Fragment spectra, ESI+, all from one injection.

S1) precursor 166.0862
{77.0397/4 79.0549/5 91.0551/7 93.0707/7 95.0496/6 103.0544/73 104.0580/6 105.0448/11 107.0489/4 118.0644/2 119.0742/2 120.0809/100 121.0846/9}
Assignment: Phenylalanine, C9H11NO2, [M+H]+, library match (level 2). SMILES NC(Cc1ccccc1)C(=O)O. It comes off at 33 s.
Assigned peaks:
  79.0549: C6H7+ (loss of C3H5NO2)
  91.0551: C7H7+ benzyl/tropylium
  93.0707: C7H9+ (loss of C2H3NO2)
  95.0496: C6H7O+ (loss of C3H5NO)
  103.0544: C8H7+ (loss of CH5NO2)
  118.0644: C8H8N+ (loss of CH4O2)
  120.0809: C8H10N+ phenylalanine immonium

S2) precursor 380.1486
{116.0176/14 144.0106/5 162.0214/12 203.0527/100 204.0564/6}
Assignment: Not annotated. It comes off at 50 s.

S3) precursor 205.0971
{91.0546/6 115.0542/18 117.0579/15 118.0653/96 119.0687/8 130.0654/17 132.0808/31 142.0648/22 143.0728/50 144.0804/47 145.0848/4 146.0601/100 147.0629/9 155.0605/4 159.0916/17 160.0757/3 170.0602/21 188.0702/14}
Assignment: C11H12N2O2, seen as [M+H]+. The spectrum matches Tryptophan, NC(Cc1c[nH]c2ccccc12)C(=O)O (MSI level 2). Regioisomers cannot be ruled out by MS2. Belongs to Indoles and derivatives. It comes off at 80 s.
Assigned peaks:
  91.0546: C7H7+ (loss of C4H6N2O2)
  115.0542: C9H7+ (loss of C2H6N2O2)
  117.0579: C8H7N+•
  118.0653: C8H8N+ (loss of C3H5NO2)
  130.0654: C9H8N+ indolylmethyl (quinolinium)
  132.0808: C9H10N+ (loss of C2H3NO2)
  142.0648: C10H8N+ (loss of CH5NO2)
  143.0728: C10H9N+•
  144.0804: C10H10N+ (loss of CH3NO2)
  146.0601: C9H8NO+ (loss of C2H5NO)
  159.0916: C10H11N2+ tryptophan immonium
  170.0602: C11H8NO+ (loss of H2O + NH3)
  188.0702: C11H10NO2+ (loss of NH3)

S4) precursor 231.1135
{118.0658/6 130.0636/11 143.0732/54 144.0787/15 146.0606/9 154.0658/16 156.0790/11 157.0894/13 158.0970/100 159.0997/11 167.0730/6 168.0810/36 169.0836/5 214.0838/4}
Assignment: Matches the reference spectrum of Tetrahydroharman-3-carboxylic acid. Formula C13H14N2O2, ion [M+H]+, structure CC1NC(C(=O)O)Cc2c1[nH]c1ccccc21. A positional isomer or stereoisomer could give the same spectrum. Class: Harmala alkaloids. It comes off at 144 s.
Assigned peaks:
  118.0658: C8H8N+ (loss of C5H7NO2)
  143.0732: C10H9N+•
  146.0606: C9H8NO+ (loss of C4H7NO)
  154.0658: C11H8N+ (loss of C2H7NO2)
  157.0894: C11H11N+•
  158.0970: C11H12N+ (loss of C2H3NO2)
  168.0810: C12H10N+ (loss of CH5NO2)

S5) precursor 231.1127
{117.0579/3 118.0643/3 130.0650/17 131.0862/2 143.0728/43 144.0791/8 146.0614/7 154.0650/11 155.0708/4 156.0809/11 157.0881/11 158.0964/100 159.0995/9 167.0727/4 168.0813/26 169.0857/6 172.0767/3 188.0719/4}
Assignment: C13H14N2O2, seen as [M+H]+. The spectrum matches Tetrahydroharman-3-carboxylic acid, CC1NC(C(=O)O)Cc2c1[nH]c1ccccc21 (MSI level 2). Regioisomers cannot be ruled out by MS2. It comes off at 177 s.
Assigned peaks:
  118.0643: C8H8N+ (loss of C5H7NO2)
  130.0650: C9H8N+ indolylmethyl (quinolinium)
  143.0728: C10H9N+•
  154.0650: C11H8N+ (loss of C2H7NO2)
  156.0809: C11H10N+ (loss of C2H5NO2)
  157.0881: C11H11N+•
  158.0964: C11H12N+ (loss of C2H3NO2)
  168.0813: C12H10N+ (loss of CH5NO2)
  188.0719: C11H10NO2+ (loss of C2H5N)

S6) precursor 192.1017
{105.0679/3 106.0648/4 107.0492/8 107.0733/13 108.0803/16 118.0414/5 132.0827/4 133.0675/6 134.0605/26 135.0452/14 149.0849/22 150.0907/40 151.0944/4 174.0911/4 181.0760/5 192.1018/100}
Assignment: The ion is C11H14NO2+. It comes off at 181 s.
Assigned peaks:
  106.0648: C7H8N+ (loss of C4H6O2)
  107.0492: C7H7O+ (loss of C4H7NO)
  107.0733: C7H9N+•
  108.0803: C7H10N+ (loss of C4H4O2)
  118.0414: C8H6O+•
  134.0605: C8H8NO+ (loss of C3H6O)
  135.0452: C8H7O2+ (loss of C3H7N)
  150.0907: C9H12NO+ (loss of C2H2O)
  174.0911: C11H12NO+ (loss of H2O)
  192.1018: C11H14NO2+ precursor

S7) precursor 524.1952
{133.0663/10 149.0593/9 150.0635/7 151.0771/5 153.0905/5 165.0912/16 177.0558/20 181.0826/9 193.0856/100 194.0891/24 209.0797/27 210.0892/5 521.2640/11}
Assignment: Unknown. It comes off at 260 s.

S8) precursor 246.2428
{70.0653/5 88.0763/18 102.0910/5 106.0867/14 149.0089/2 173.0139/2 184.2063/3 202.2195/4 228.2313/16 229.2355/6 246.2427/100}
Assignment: The ion is C14H32NO2+. It comes off at 283 s.
Assigned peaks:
  184.2063: C12H26N+ (loss of C2H6O2)
  228.2313: C14H30NO+ (loss of H2O)
  246.2427: C14H32NO2+ precursor

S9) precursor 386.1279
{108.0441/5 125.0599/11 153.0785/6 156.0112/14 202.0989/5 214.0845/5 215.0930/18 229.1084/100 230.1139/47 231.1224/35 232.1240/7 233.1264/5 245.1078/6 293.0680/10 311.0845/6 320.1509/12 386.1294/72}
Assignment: Likely formula C18H19N5O3S ([M+H]+, ion C18H20N5O3S+). Class: Benzene and substituted derivatives. It comes off at 332 s.
Possible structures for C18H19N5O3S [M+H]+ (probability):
  Nc1ccc(S(=O)(=O)Nc2nc3ccccc3nc2N2CCOCC2)cc1, p=0.11
  not listed, p=0.89
Assigned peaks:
  108.0441: C6H6NO+
  125.0599: C7H9O2+
  156.0112: C6H6NO2S+
  215.0930: C11H11N4O+ (loss of C7H9NO2S)
  229.1084: C12H13N4O+ (loss of C6H7NO2S)
  293.0680: C15H9N4O3+ (loss of C3H11NS)
  311.0845: C17H15N2O2S+ (loss of CH5N3O)
  320.1509: C18H18N5O+ (loss of H2O2S)
  386.1294: C18H20N5O3S+ precursor

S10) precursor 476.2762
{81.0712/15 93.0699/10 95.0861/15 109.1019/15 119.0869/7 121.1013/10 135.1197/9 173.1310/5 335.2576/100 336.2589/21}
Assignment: LPE 18:3, C23H42NO7P, [M+H]+; lysophosphatidylethanolamine by its class-specific fragments. It comes off at 363 s.
Assigned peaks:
  93.0699: C7H9+
  95.0861: C7H11+
  109.1019: C8H13+
  121.1013: C9H13+
  335.2576: C21H35O3+ (loss of C2H8NO4P)

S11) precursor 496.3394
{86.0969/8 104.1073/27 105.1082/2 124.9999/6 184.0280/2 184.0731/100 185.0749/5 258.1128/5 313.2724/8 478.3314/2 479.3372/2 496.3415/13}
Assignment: Fragments are those of a lysophosphatidylcholine. Mass fits LPC 16:0, C24H50NO7P, as [M+H]+. It comes off at 400 s.
Assigned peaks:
  86.0969: C5H12N+
  104.1073: C5H14NO+
  124.9999: C2H6O4P+
  184.0731: C5H15NO4P+
  313.2724: C19H37O3+ (loss of C5H14NO4P)
  496.3415: C24H51NO7P+ precursor

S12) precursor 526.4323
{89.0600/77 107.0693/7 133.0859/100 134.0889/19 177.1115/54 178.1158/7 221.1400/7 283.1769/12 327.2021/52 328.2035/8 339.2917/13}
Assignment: Likely formula C27H56O8 ([M+NH4]+, ion C27H60NO8+). Class: Organooxygen compounds. It comes off at 467 s.
Possible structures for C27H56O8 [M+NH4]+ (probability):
  CCCCCCCCCCCCCOCCOCCOCCOCCOCCOCCOCCO, p=0.19
  CCCCCCCCCCCC(C)OCCOCCOCCOCCOCCOCCOCCO (in silico), p=0.10
  not listed, p=0.71
Assigned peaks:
  107.0693: C4H11O3+
  283.1769: C12H27O7+
  327.2021: C14H31O8+ (loss of C13H29N)

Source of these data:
Source given for the study: food metagenome
Mass spectrometer: maXis
Preparation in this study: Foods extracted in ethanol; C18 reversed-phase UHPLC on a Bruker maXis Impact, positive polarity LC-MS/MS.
Extract: ethanol
Method: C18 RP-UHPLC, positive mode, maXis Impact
Material: food
Dose: 10x dilution
Dataset: FOOD Project - Plate 1
